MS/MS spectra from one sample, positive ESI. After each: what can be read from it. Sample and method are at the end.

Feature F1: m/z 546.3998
mz=85.1018 | ab=18 | label=C6H13+
mz=87.0446 | ab=11 | label=C4H7O2+
mz=89.0603 | ab=100
mz=91.0546 | ab=5 | label=C7H7+
mz=93.0704 | ab=7 | label=C7H9+
mz=104.1075 | ab=6
mz=105.0704 | ab=2
mz=107.0861 | ab=2
mz=119.0497 | ab=3
mz=119.0858 | ab=3
mz=121.0650 | ab=37 | label=C8H9O+
mz=133.0860 | ab=66
mz=135.0806 | ab=6 | label=C9H11O+
mz=147.0805 | ab=12 | label=C10H11O+
mz=149.0962 | ab=10 | label=C10H13O+
mz=163.1117 | ab=5 | label=C11H15O+
mz=165.0910 | ab=24 | label=C10H13O2+
mz=177.1125 | ab=16
mz=177.1276 | ab=3
mz=191.1064 | ab=3
mz=209.1172 | ab=11 | label=C12H17O3+
mz=247.2057 | ab=23 | label=C17H27O+
mz=291.2318 | ab=35 | label=C19H31O2+
mz=315.1811 | ab=3
mz=335.2577 | ab=7
mz=403.2327 | ab=17 | label=C20H35O8+
mz=487.2798 | ab=3
mz=529.3737 | ab=16 | label=C29H53O8+ loss of NH3
Ion formula C29H56NO8+; adduct and structure open. Elutes at 10.6 min.

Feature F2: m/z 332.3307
mz=81.0704 | ab=2
mz=85.1018 | ab=4 | label=C6H13+
mz=91.0548 | ab=84 | label=C7H7+
mz=93.0707 | ab=1
mz=95.0862 | ab=1
mz=97.1018 | ab=2
mz=105.0702 | ab=2
mz=117.0702 | ab=3
mz=119.0858 | ab=100 | label=C9H11+
mz=121.1012 | ab=1
mz=134.0963 | ab=1
mz=136.1122 | ab=54 | label=C9H14N+
mz=149.0597 | ab=3
mz=150.0630 | ab=2
mz=156.1747 | ab=18 | label=C10H22N+
mz=158.1904 | ab=8 | label=C10H24N+
mz=184.2060 | ab=16 | label=C12H26N+
mz=186.2218 | ab=8 | label=C12H28N+
mz=192.1512 | ab=4
mz=212.2374 | ab=15 | label=C14H30N+
mz=214.2529 | ab=2
mz=220.1829 | ab=4
mz=240.2687 | ab=19 | label=C16H34N+ loss of C7H8
mz=271.1646 | ab=1
mz=272.1725 | ab=9
mz=296.3311 | ab=20
mz=296.3621 | ab=1
mz=314.1765 | ab=2
Ion formula C23H42N+; adduct and structure open. Elutes at 10.3 min.

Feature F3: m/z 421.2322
mz=79.0549 | ab=1
mz=81.0705 | ab=1
mz=91.0547 | ab=1
mz=93.0703 | ab=1
mz=95.0859 | ab=1
mz=105.0703 | ab=1
mz=107.0860 | ab=1
mz=109.1015 | ab=1
mz=117.0700 | ab=1
mz=119.0858 | ab=1
mz=120.9663 | ab=1
mz=121.1017 | ab=1
mz=129.0703 | ab=1
mz=131.0856 | ab=1
mz=133.1012 | ab=1
mz=138.0221 | ab=1
mz=141.0885 | ab=2 | label=C6H14NaO2+
mz=143.0857 | ab=1
mz=145.1011 | ab=1
mz=146.9818 | ab=36 | label=C2H5NaO4P+
mz=156.0326 | ab=3
mz=169.1011 | ab=1
mz=203.0444 | ab=6 | label=C6H13NaO4P+
mz=221.0549 | ab=12 | label=C6H15NaO5P+
mz=321.1437 | ab=31 | label=C12H27NaO6P+
mz=341.2660 | ab=8 | label=C18H38NaO4+ loss of HPO3
mz=383.2192 | ab=1
mz=421.2324 | ab=100 | label=precursor
Ion C18H39NaO7P+, likely [M+Na]+ of C18H39O7P; structure open. Class: Organic phosphoric acids and derivatives. Elutes at 10.4 min.
Ranked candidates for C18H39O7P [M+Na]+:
- Tri(butoxyethyl)phosphate, CCCCOCCOP(=O)(OCCOCCCC)OCCOCCCC: 0.17
- not listed: 0.83

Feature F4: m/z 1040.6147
mz=81.0704 | ab=8 | label=C6H9+
mz=83.0498 | ab=10 | label=C5H7O+
mz=93.0704 | ab=11 | label=C7H9+
mz=95.0496 | ab=14 | label=C6H7O+
mz=105.0705 | ab=10 | label=C8H9+
mz=107.0859 | ab=9 | label=C8H11+
mz=109.0652 | ab=13 | label=C7H9O+
mz=113.0602 | ab=9 | label=C6H9O2+
mz=119.0858 | ab=12 | label=C9H11+
mz=121.0651 | ab=14 | label=C8H9O+
mz=125.0596 | ab=11 | label=C7H9O2+
mz=131.0852 | ab=8 | label=C10H11+
mz=133.1012 | ab=8 | label=C10H13+
mz=135.0806 | ab=10 | label=C9H11O+
mz=137.0963 | ab=9 | label=C9H13O+
mz=139.0754 | ab=9 | label=C8H11O2+
mz=145.1011 | ab=9 | label=C11H13+
mz=147.0806 | ab=18 | label=C10H11O+
mz=149.0962 | ab=14 | label=C10H13O+
mz=161.0961 | ab=12 | label=C11H13O+
mz=165.0910 | ab=15 | label=C10H13O2+
mz=175.1113 | ab=8 | label=C12H15O+
mz=189.0909 | ab=10 | label=C12H13O2+
mz=207.1013 | ab=12 | label=C12H15O3+
mz=225.1119 | ab=100 | label=C12H17O4+
mz=227.1433 | ab=8 | label=C16H19O+
mz=273.1482 | ab=17 | label=C17H21O3+
mz=291.1589 | ab=10 | label=C17H23O4+
Ion C54H90NO18+, likely [M+NH4]+ of C54H86O18; structure open. Elutes at 10.3 min.

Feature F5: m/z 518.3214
mz=81.0705 | ab=2 | label=C6H9+
mz=83.0861 | ab=1 | label=C6H11+
mz=84.0451 | ab=3
mz=85.1019 | ab=1 | label=C6H13+
mz=86.0970 | ab=18 | label=C5H12N+
mz=95.0860 | ab=2 | label=C7H11+
mz=97.0288 | ab=1
mz=98.0604 | ab=1
mz=104.1074 | ab=100 | label=C5H14NO+
mz=109.1014 | ab=2 | label=C8H13+
mz=126.0552 | ab=2
mz=127.0391 | ab=1
mz=144.0656 | ab=4
mz=146.9818 | ab=26 | label=C2H5NaO4P+
mz=162.0761 | ab=44
mz=313.2736 | ab=16 | label=C19H37O3+
mz=415.2215 | ab=1
mz=459.2483 | ab=70 | label=C21H41NaO7P+ loss of C3H9N
mz=518.3215 | ab=20 | label=precursor
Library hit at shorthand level: LPC 16:0 | C24H50NO7P | [M+Na]+. Branching and the place of the chain on the backbone are not determined. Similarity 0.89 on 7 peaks. Elutes at 10.2 min.

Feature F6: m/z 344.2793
mz=76.0400 | ab=100 | label=C2H6NO2+
mz=79.0549 | ab=7 | label=C6H7+
mz=81.0705 | ab=16 | label=C6H9+
mz=83.0861 | ab=13 | label=C6H11+
mz=90.0555 | ab=4
mz=91.0547 | ab=4 | label=C7H7+
mz=93.0704 | ab=9 | label=C7H9+
mz=95.0860 | ab=15 | label=C7H11+
mz=97.0654 | ab=5 | label=C6H9O+
mz=97.1016 | ab=14 | label=C7H13+
mz=107.0860 | ab=8 | label=C8H11+
mz=109.1016 | ab=8 | label=C8H13+
mz=111.1172 | ab=6 | label=C8H15+
mz=117.0703 | ab=3
mz=121.1014 | ab=15 | label=C9H13+
mz=123.1170 | ab=4
mz=131.0856 | ab=3
mz=135.1170 | ab=13 | label=C10H15+
mz=137.1326 | ab=3
mz=149.1325 | ab=6 | label=C11H17+
mz=163.1483 | ab=4
mz=177.1643 | ab=3
mz=233.2264 | ab=10 | label=C17H29+
mz=251.2369 | ab=7 | label=C17H31O+ loss of C2H7NO3
mz=280.2630 | ab=3
mz=326.2220 | ab=3
mz=326.2690 | ab=31 | label=C19H36NO3+ loss of H2O
mz=344.2802 | ab=3 | label=precursor
Ion formula C19H38NO4+; adduct and structure open. Class: Carboxylic acids and derivatives. Elutes at 10.7 min.

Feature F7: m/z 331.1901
mz=76.0399 | ab=9
mz=79.0548 | ab=7 | label=C6H7+
mz=81.0705 | ab=10 | label=C6H9+
mz=91.0547 | ab=10 | label=C7H7+
mz=93.0705 | ab=10 | label=C7H9+
mz=95.0860 | ab=9 | label=C7H11+
mz=105.0339 | ab=6 | label=C7H5O+
mz=105.0704 | ab=9 | label=C8H9+
mz=107.0495 | ab=6 | label=C7H7O+
mz=107.0860 | ab=8 | label=C8H11+
mz=109.0652 | ab=7 | label=C7H9O+
mz=109.1016 | ab=8 | label=C8H13+
mz=117.0702 | ab=7 | label=C9H9+
mz=119.0859 | ab=9 | label=C9H11+
mz=121.0651 | ab=7 | label=C8H9O+
mz=121.1015 | ab=12 | label=C9H13+
mz=131.0857 | ab=8 | label=C10H11+
mz=133.1014 | ab=6 | label=C10H13+
mz=145.1013 | ab=8 | label=C11H13+
mz=147.0806 | ab=6 | label=C10H11O+
mz=149.0598 | ab=40 | label=C9H9O2+
mz=149.0959 | ab=7 | label=C10H13O+
mz=171.1170 | ab=6 | label=C13H15+
mz=177.0912 | ab=11 | label=C11H13O2+
mz=191.1069 | ab=16 | label=C12H15O2+
mz=271.1693 | ab=100 | label=C18H23O2+ loss of C2H4O2
mz=313.1805 | ab=17 | label=C20H25O3+ loss of H2O
mz=331.1898 | ab=18 | label=precursor
Ion formula C20H27O4+; adduct and structure open. Elutes at 10.3 min.

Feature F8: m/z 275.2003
mz=79.0548 | ab=20 | label=C6H7+
mz=81.0705 | ab=22 | label=C6H9+
mz=91.0547 | ab=48 | label=C7H7+
mz=93.0704 | ab=20 | label=C7H9+
mz=95.0860 | ab=32 | label=C7H11+
mz=105.0703 | ab=50 | label=C8H9+
mz=107.0859 | ab=16 | label=C8H11+
mz=109.1016 | ab=13 | label=C8H13+
mz=117.0702 | ab=15 | label=C9H9+
mz=119.0858 | ab=56 | label=C9H11+
mz=121.1014 | ab=14 | label=C9H13+
mz=129.0701 | ab=8 | label=C10H9+
mz=131.0857 | ab=27 | label=C10H11+
mz=133.1013 | ab=43 | label=C10H13+
mz=145.1012 | ab=21 | label=C11H13+
mz=147.1168 | ab=30 | label=C11H15+
mz=157.1011 | ab=11 | label=C12H13+
mz=159.1168 | ab=22 | label=C12H15+
mz=161.1325 | ab=21 | label=C12H17+
mz=169.1012 | ab=10
mz=171.1168 | ab=10 | label=C13H15+
mz=173.1325 | ab=33 | label=C13H17+
mz=183.1170 | ab=11
mz=187.1116 | ab=8 | label=C13H15O+ loss of C5H12O
mz=197.1325 | ab=8 | label=C15H17+ loss of C3H10O2
mz=239.1794 | ab=12 | label=C18H23+ loss of 2 H2O
mz=257.1897 | ab=12 | label=C18H25O+ loss of H2O
mz=275.2004 | ab=100 | label=precursor
Ion formula C18H27O2+; adduct and structure open. Elutes at 10.4 min.

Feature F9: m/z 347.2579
mz=79.0549 | ab=3 | label=C6H7+
mz=81.0705 | ab=8 | label=C6H9+
mz=91.0547 | ab=6 | label=C7H7+
mz=93.0705 | ab=7 | label=C7H9+
mz=95.0861 | ab=7 | label=C7H11+
mz=105.0703 | ab=5 | label=C8H9+
mz=107.0859 | ab=6 | label=C8H11+
mz=109.0652 | ab=5 | label=C7H9O+
mz=109.1016 | ab=4 | label=C8H13+
mz=119.0857 | ab=6 | label=C9H11+
mz=121.1015 | ab=6 | label=C9H13+
mz=123.0808 | ab=3 | label=C8H11O+
mz=131.0857 | ab=5 | label=C10H11+
mz=133.1014 | ab=5 | label=C10H13+
mz=135.0806 | ab=5 | label=C9H11O+
mz=135.1171 | ab=3 | label=C10H15+
mz=137.0962 | ab=3 | label=C9H13O+
mz=145.1013 | ab=5 | label=C11H13+
mz=147.1169 | ab=3 | label=C11H15+
mz=149.0962 | ab=61 | label=C10H13O+
mz=157.1014 | ab=3 | label=C12H13+
mz=159.1170 | ab=4 | label=C12H15+
mz=161.0962 | ab=3 | label=C11H13O+
mz=163.1118 | ab=37 | label=C11H15O+
mz=173.1332 | ab=3 | label=C13H17+
mz=177.1274 | ab=6 | label=C12H17O+
mz=329.2462 | ab=7
mz=347.2579 | ab=100 | label=precursor
Ion formula C22H35O3+; adduct and structure open. Elutes at 10.5 min.

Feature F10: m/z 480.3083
mz=79.0548 | ab=2
mz=81.0705 | ab=8 | label=C6H9+
mz=83.0862 | ab=7 | label=C6H11+
mz=86.0971 | ab=3
mz=91.0546 | ab=1
mz=93.0705 | ab=4
mz=95.0861 | ab=11 | label=C7H11+
mz=97.0653 | ab=2
mz=97.1017 | ab=7 | label=C7H13+
mz=104.1075 | ab=20
mz=107.0860 | ab=3
mz=109.1016 | ab=7 | label=C8H13+
mz=111.0807 | ab=1
mz=111.1172 | ab=2
mz=119.0856 | ab=1
mz=121.1015 | ab=6 | label=C9H13+
mz=123.1171 | ab=3
mz=125.0000 | ab=2
mz=135.1169 | ab=5 | label=C10H15+
mz=149.1325 | ab=2
mz=155.0104 | ab=3
mz=168.0788 | ab=2
mz=184.0731 | ab=3
mz=247.2415 | ab=2
mz=265.2526 | ab=3
mz=308.2949 | ab=7 | label=C20H38NO+
mz=339.2894 | ab=100 | label=C21H39O3+
mz=462.2950 | ab=1
LPE 18:1, C23H46NO7P, [M+H]+; lysophosphatidylethanolamine by its class-specific fragments. Elutes at 10.2 min.

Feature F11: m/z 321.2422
mz=81.0695 | ab=9 | label=C6H9+
mz=93.0694 | ab=8 | label=C7H9+
mz=95.0860 | ab=11 | label=C7H11+
mz=105.0703 | ab=5 | label=C8H9+
mz=107.0859 | ab=11 | label=C8H11+
mz=109.1016 | ab=10 | label=C8H13+
mz=119.0858 | ab=7 | label=C9H11+
mz=121.1014 | ab=8 | label=C9H13+
mz=123.0807 | ab=5 | label=C8H11O+
mz=133.1012 | ab=8 | label=C10H13+
mz=135.0806 | ab=6 | label=C9H11O+
mz=135.1169 | ab=13 | label=C10H15+
mz=137.0598 | ab=6 | label=C8H9O2+
mz=137.0961 | ab=5 | label=C9H13O+
mz=145.1012 | ab=5 | label=C11H13+
mz=147.1169 | ab=12 | label=C11H15+
mz=149.0962 | ab=9 | label=C10H13O+
mz=149.1326 | ab=6 | label=C11H17+
mz=151.1118 | ab=39 | label=C10H15O+
mz=159.1169 | ab=5 | label=C12H15+
mz=161.1327 | ab=5 | label=C12H17+
mz=163.1118 | ab=16 | label=C11H15O+
mz=175.1482 | ab=6 | label=C13H19+
mz=205.1223 | ab=5 | label=C13H17O2+
mz=275.2368 | ab=23 | label=C19H31O+ loss of CH2O2
mz=303.1971 | ab=5
mz=303.2315 | ab=100 | label=C20H31O2+ loss of H2O
mz=321.2422 | ab=86 | label=precursor
Ion C20H33O3+, likely [M+H]+ of C20H32O3; structure open. Elutes at 10.3 min.
Ranked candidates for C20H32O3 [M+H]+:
- 12,15-Epoxy-13,14-dimethyloctadeca-12,14,16-trienoic acid, CC=Cc1oc(CCCCCCCCCCC(=O)O)c(C)c1C: 0.35
- 6-Oxocativic acid, CC1=CC(=O)C2C(C)(C)CCCC2(C)C1CCC(C)CC(=O)O: 0.06
- not listed: 0.59

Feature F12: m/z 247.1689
mz=79.0549 | ab=20 | label=C6H7+
mz=81.0705 | ab=19 | label=C6H9+
mz=91.0548 | ab=65 | label=C7H7+
mz=93.0704 | ab=19 | label=C7H9+
mz=95.0861 | ab=13 | label=C7H11+
mz=105.0703 | ab=56 | label=C8H9+
mz=107.0859 | ab=10 | label=C8H11+
mz=117.0702 | ab=15 | label=C9H9+
mz=119.0858 | ab=46 | label=C9H11+
mz=121.1015 | ab=9 | label=C9H13+
mz=129.0700 | ab=9 | label=C10H9+
mz=131.0857 | ab=29 | label=C10H11+
mz=133.1013 | ab=46 | label=C10H13+
mz=135.0806 | ab=7 | label=C9H11O+
mz=143.0856 | ab=10 | label=C11H11+
mz=145.1013 | ab=55 | label=C11H13+
mz=147.1169 | ab=14 | label=C11H15+
mz=157.1013 | ab=8 | label=C12H13+ loss of C4H10O2
mz=159.1170 | ab=12 | label=C12H15+ loss of C4H8O2
mz=169.1012 | ab=13 | label=C13H13+ loss of C3H10O2
mz=183.1169 | ab=8 | label=C14H15+ loss of C2H8O2
mz=185.1327 | ab=12 | label=C14H17+ loss of C2H6O2
mz=187.1121 | ab=7 | label=C13H15O+ loss of C3H8O
mz=187.1482 | ab=23 | label=C14H19+ loss of C2H4O2
mz=201.1274 | ab=8 | label=C14H17O+ loss of C2H6O
mz=211.1483 | ab=15 | label=C16H19+ loss of 2 H2O
mz=229.1588 | ab=15 | label=C16H21O+ loss of H2O
mz=247.1693 | ab=100 | label=precursor
Ion formula C16H23O2+; adduct and structure open. Elutes at 10.3 min.

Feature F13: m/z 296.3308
mz=81.0705 | ab=1
mz=83.0861 | ab=2 | label=C6H11+
mz=84.0814 | ab=12 | label=C5H10N+
mz=95.0861 | ab=1
mz=97.1017 | ab=1
mz=109.1017 | ab=1
mz=154.1589 | ab=1 | label=C10H20N+
mz=155.1667 | ab=1
mz=156.1748 | ab=31 | label=C10H22N+
mz=158.1897 | ab=1
mz=182.1906 | ab=2 | label=C12H24N+
mz=183.1985 | ab=1
mz=184.2061 | ab=31 | label=C12H26N+
mz=186.2216 | ab=1
mz=210.2215 | ab=1
mz=296.3311 | ab=100 | label=precursor
Ion formula C20H42N+; adduct and structure open. Elutes at 10.3 min.

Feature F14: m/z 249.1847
mz=79.0548 | ab=42 | label=C6H7+
mz=81.0705 | ab=28 | label=C6H9+
mz=91.0547 | ab=26 | label=C7H7+
mz=93.0704 | ab=64 | label=C7H9+
mz=95.0860 | ab=27 | label=C7H11+
mz=105.0703 | ab=28 | label=C8H9+
mz=107.0859 | ab=40 | label=C8H11+
mz=109.1015 | ab=14 | label=C8H13+
mz=119.0858 | ab=31 | label=C9H11+
mz=121.1014 | ab=47 | label=C9H13+
mz=131.0856 | ab=13 | label=C10H11+
mz=133.1013 | ab=38 | label=C10H13+
mz=135.1169 | ab=43 | label=C10H15+
mz=145.1012 | ab=12 | label=C11H13+
mz=147.1168 | ab=43 | label=C11H15+
mz=149.0961 | ab=9 | label=C10H13O+
mz=149.1325 | ab=15 | label=C11H17+
mz=157.1012 | ab=9
mz=161.0960 | ab=9 | label=C11H13O+ loss of C5H12O
mz=171.1168 | ab=14 | label=C13H15+ loss of C3H10O2
mz=175.1118 | ab=10 | label=C12H15O+ loss of C4H10O
mz=189.1276 | ab=9 | label=C13H17O+ loss of C3H8O
mz=189.1638 | ab=30 | label=C14H21+ loss of C2H4O2
mz=193.1222 | ab=10 | label=C12H17O2+ loss of C4H8
mz=203.1431 | ab=9 | label=C14H19O+ loss of C2H6O
mz=213.1639 | ab=21 | label=C16H21+ loss of 2 H2O
mz=231.1742 | ab=21 | label=C16H23O+ loss of H2O
mz=249.1847 | ab=100 | label=precursor
Ion formula C16H25O2+; adduct and structure open. Elutes at 10.5 min.

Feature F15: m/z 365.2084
mz=79.0547 | ab=1 | label=C6H7+
mz=81.0705 | ab=3 | label=C6H9+
mz=91.0548 | ab=1 | label=C7H7+
mz=93.0703 | ab=2 | label=C7H9+
mz=95.0860 | ab=3 | label=C7H11+
mz=105.0702 | ab=1 | label=C8H9+
mz=107.0860 | ab=2 | label=C8H11+
mz=109.0653 | ab=2 | label=C7H9O+
mz=109.1015 | ab=3 | label=C8H13+
mz=117.0700 | ab=1 | label=C9H9+
mz=119.0859 | ab=2 | label=C9H11+
mz=121.1016 | ab=2 | label=C9H13+
mz=123.0807 | ab=5 | label=C8H11O+
mz=131.0853 | ab=1 | label=C10H11+
mz=133.1013 | ab=2 | label=C10H13+
mz=135.1167 | ab=1 | label=C10H15+
mz=137.0965 | ab=1 | label=C9H13O+
mz=145.1011 | ab=1 | label=C11H13+
mz=147.1169 | ab=1 | label=C11H15+
mz=149.0961 | ab=2 | label=C10H13O+
mz=151.1118 | ab=20 | label=C10H15O+
mz=157.1014 | ab=1 | label=C12H13+
mz=161.1323 | ab=2 | label=C12H17+
mz=163.1118 | ab=1 | label=C11H15O+
mz=179.1434 | ab=1 | label=C12H19O+
mz=321.2424 | ab=3
mz=347.2583 | ab=5
mz=365.2086 | ab=100 | label=precursor
Ion formula C22H30NaO3+; adduct and structure open. Another ion of the same compound would help confirm this. Elutes at 10.4 min.

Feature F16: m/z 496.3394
mz=86.0970 | ab=18 | label=C5H12N+
mz=104.1074 | ab=77 | label=C5H14NO+
mz=125.0000 | ab=7 | label=C2H6O4P+
mz=184.0733 | ab=100 | label=C5H15NO4P+
mz=313.2736 | ab=3
mz=478.3293 | ab=8 | label=C24H49NO6P+ loss of H2O
mz=496.3401 | ab=20 | label=precursor
[M+H]+ of LPC 16:0, C24H50NO7P (rule-based lipid annotation). Elutes at 10.4 min.

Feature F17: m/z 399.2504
mz=83.0861 | ab=25 | label=C6H11+
mz=89.0602 | ab=1
mz=98.9846 | ab=19 | label=H4O4P+
mz=101.0965 | ab=25 | label=C6H13O+
mz=125.0000 | ab=7 | label=C2H6O4P+
mz=143.0105 | ab=18 | label=C2H8O5P+
mz=199.0730 | ab=100 | label=C6H16O5P+
mz=225.0886 | ab=2 | label=C8H18O5P+
mz=243.0992 | ab=3 | label=C8H20O6P+
mz=296.2947 | ab=5
mz=299.1617 | ab=37 | label=C12H28O6P+
mz=399.2510 | ab=10 | label=precursor
Level 2: Tri(butoxyethyl)phosphate | C18H39O7P | [M+H]+ | CCCCOCCOP(=O)(OCCOCCCC)OCCOCCCC. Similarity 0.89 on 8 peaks. Elutes at 10.3 min.

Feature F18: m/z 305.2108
mz=79.0548 | ab=5 | label=C6H7+
mz=81.0705 | ab=16 | label=C6H9+
mz=91.0547 | ab=10 | label=C7H7+
mz=93.0703 | ab=8 | label=C7H9+
mz=95.0860 | ab=12 | label=C7H11+
mz=107.0859 | ab=8 | label=C8H11+
mz=109.0651 | ab=8 | label=C7H9O+
mz=109.1016 | ab=7 | label=C8H13+
mz=111.0444 | ab=13 | label=C6H7O2+
mz=119.0857 | ab=6 | label=C9H11+
mz=121.0651 | ab=4
mz=121.1014 | ab=7 | label=C9H13+
mz=133.1013 | ab=6 | label=C10H13+
mz=135.0805 | ab=4 | label=C9H11O+
mz=135.1169 | ab=4 | label=C10H15+
mz=137.0598 | ab=100 | label=C8H9O2+
mz=147.1168 | ab=6 | label=C11H15+
mz=149.0961 | ab=5 | label=C10H13O+
mz=149.1324 | ab=5 | label=C11H17+
mz=159.1169 | ab=4
mz=161.0962 | ab=6 | label=C11H13O+
mz=161.1325 | ab=5 | label=C12H17+
mz=163.1120 | ab=7 | label=C11H15O+
mz=175.1118 | ab=6 | label=C12H15O+
mz=231.2108 | ab=4 | label=C17H27+ loss of C2H2O3
mz=259.2058 | ab=6 | label=C18H27O+ loss of CH2O2
mz=277.2165 | ab=4 | label=C18H29O2+ loss of CO
mz=305.2112 | ab=18 | label=precursor
Ion formula C19H29O3+; adduct and structure open. Elutes at 10.4 min.

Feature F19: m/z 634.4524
mz=79.0549 | ab=4
mz=85.1017 | ab=18 | label=C6H13+
mz=87.0447 | ab=20 | label=C4H7O2+
mz=89.0602 | ab=100 | label=C4H9O2+
mz=91.0546 | ab=5 | label=C7H7+
mz=93.0704 | ab=10 | label=C7H9+
mz=105.0702 | ab=5
mz=107.0859 | ab=4
mz=119.0860 | ab=4 | label=C9H11+
mz=121.0651 | ab=24 | label=C8H9O+
mz=131.0705 | ab=6 | label=C6H11O3+
mz=133.0860 | ab=68 | label=C6H13O3+
mz=135.0808 | ab=8 | label=C9H11O+
mz=147.0804 | ab=14 | label=C10H11O+
mz=149.0963 | ab=11 | label=C10H13O+
mz=163.1114 | ab=8 | label=C11H15O+
mz=165.0908 | ab=15 | label=C10H13O2+
mz=177.1123 | ab=16 | label=C8H17O4+
mz=184.0733 | ab=22
mz=191.1069 | ab=4 | label=C12H15O2+
mz=209.1175 | ab=4 | label=C12H17O3+
mz=247.2055 | ab=29 | label=C17H27O+
mz=273.2213 | ab=5 | label=C19H29O+
mz=291.2318 | ab=36 | label=C19H31O2+
mz=335.2589 | ab=7 | label=C21H35O3+
mz=491.2835 | ab=4
mz=617.4262 | ab=9 | label=C33H61O10+ loss of NH3
mz=634.4468 | ab=4 | label=precursor
Formula C33H60O10, ion [M+NH4]+. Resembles Nonoxynol-9 (CCCCCCCCCc1ccc(OCCOCCOCCOCCOCCOCCOCCOCCOCCO)cc1) but not peak for peak; possibly an isomer. Belongs to Phenol ethers. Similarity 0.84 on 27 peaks. Elutes at 10.6 min.

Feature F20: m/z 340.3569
mz=81.0705 | ab=5 | label=C6H9+
mz=85.1018 | ab=5 | label=C6H13+
mz=91.0548 | ab=6
mz=95.0860 | ab=6 | label=C7H11+
mz=99.0809 | ab=2
mz=109.1015 | ab=1
mz=113.0965 | ab=4
mz=127.0124 | ab=1
mz=155.1431 | ab=100 | label=C10H19O+
mz=186.2217 | ab=15 | label=C12H28N+
mz=212.2374 | ab=5 | label=C14H30N+
mz=248.1951 | ab=1
mz=340.3569 | ab=47 | label=precursor
Ion formula C22H46NO+; adduct and structure open. Elutes at 10.2 min.

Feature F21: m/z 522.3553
mz=86.0970 | ab=18 | label=C5H12N+
mz=104.1075 | ab=61 | label=C5H14NO+
mz=125.0001 | ab=8 | label=C2H6O4P+
mz=184.0734 | ab=100 | label=C5H15NO4P+
mz=339.2898 | ab=2
mz=504.3450 | ab=6 | label=C26H51NO6P+ loss of H2O
mz=522.3558 | ab=15 | label=precursor
lysophosphatidylcholine; LPC 18:1; C26H52NO7P; [M+H]+. Elutes at 10.3 min.

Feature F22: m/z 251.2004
mz=79.0549 | ab=17 | label=C6H7+
mz=81.0705 | ab=100 | label=C6H9+
mz=91.0548 | ab=8 | label=C7H7+
mz=93.0704 | ab=29 | label=C7H9+
mz=95.0861 | ab=87 | label=C7H11+
mz=107.0860 | ab=24 | label=C8H11+
mz=109.1016 | ab=62 | label=C8H13+
mz=119.0859 | ab=9 | label=C9H11+
mz=121.1014 | ab=36 | label=C9H13+
mz=123.1171 | ab=36 | label=C9H15+
mz=131.0856 | ab=15 | label=C10H11+
mz=133.1015 | ab=14 | label=C10H13+
mz=135.0805 | ab=8 | label=C9H11O+
mz=135.1169 | ab=28 | label=C10H15+
mz=137.1326 | ab=17 | label=C10H17+
mz=145.1012 | ab=13
mz=149.0962 | ab=16 | label=C10H13O+
mz=149.1325 | ab=15 | label=C11H17+
mz=159.1170 | ab=12
mz=163.1119 | ab=16 | label=C11H15O+ loss of C5H12O
mz=173.1328 | ab=9 | label=C13H17+ loss of C3H10O2
mz=177.1277 | ab=8 | label=C12H17O+ loss of C4H10O
mz=181.1224 | ab=11 | label=C11H17O2+ loss of C5H10
mz=191.1795 | ab=12 | label=C14H23+ loss of C2H4O2
mz=195.1377 | ab=9 | label=C12H19O2+ loss of C4H8
mz=215.1795 | ab=21 | label=C16H23+ loss of 2 H2O
mz=233.1899 | ab=18 | label=C16H25O+ loss of H2O
mz=251.2007 | ab=64 | label=precursor
Ion formula C16H27O2+; adduct and structure open. Elutes at 10.6 min.

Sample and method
Species named by the depositors: Lingulodinium
Acquired on: Q Exactive
Study design: Environmental metabolomics of seawater dissolved organic matter and sea spray aerosol collected during a spring dinoflagellate red tide at a coastal pier. Samples were taken on successive days to follow changes over the bloom.
Material: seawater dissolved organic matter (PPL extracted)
Setting: coastal pier, red tide bloom
Method: positive mode
Title: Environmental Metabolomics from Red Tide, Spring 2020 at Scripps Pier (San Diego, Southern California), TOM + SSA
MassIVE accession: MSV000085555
